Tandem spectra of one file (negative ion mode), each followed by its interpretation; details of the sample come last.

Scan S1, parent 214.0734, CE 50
66.010   3; 117.021   4; 132.032   25; 133.039   100 = C5H3N5-•; 134.047   91 = C5H4N5- loss of C5H4O; 170.049   9; 186.078   5 = C9H8N5- loss of CO; 196.063   34 = C10H6N5- loss of H2O; 214.073   55 = precursor
Interpretation: The ion is C10H8N5O-.

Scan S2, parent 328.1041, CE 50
59.014   6 = C2H3O2-; 108.045   59 = C6H6NO-; 118.032   7; 119.035   4 = C4H7O4-; 120.046   5 = C7H6NO-; 129.020   11 = C5H5O4-; 148.041   21 = C8H6NO2-; 166.051   52 = C8H8NO3-; 219.050   4; 328.104   100 = precursor
Interpretation: Likely formula C14H19NO8 ([M-H]-, ion C14H18NO8-). Likely class: Organooxygen compounds.
Structure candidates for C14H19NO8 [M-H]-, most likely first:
  O=C(COC1OC(CO)C(O)C(O)C1O)Nc1ccccc1O (in silico) 20%
  something else 80%

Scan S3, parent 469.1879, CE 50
93.034   7 = C6H5O-; 273.067   2 = C17H9N2O2-; 305.116   3 = C18H15N3O2-•; 332.140   12 = C20H18N3O2-; 333.144   2; 349.167   21 = C20H21N4O2-; 350.171   3; 375.146   18 = C21H19N4O3- loss of C6H6O; 376.149   3; 469.189   100 = precursor
Interpretation: The ion is C27H25N4O4-.
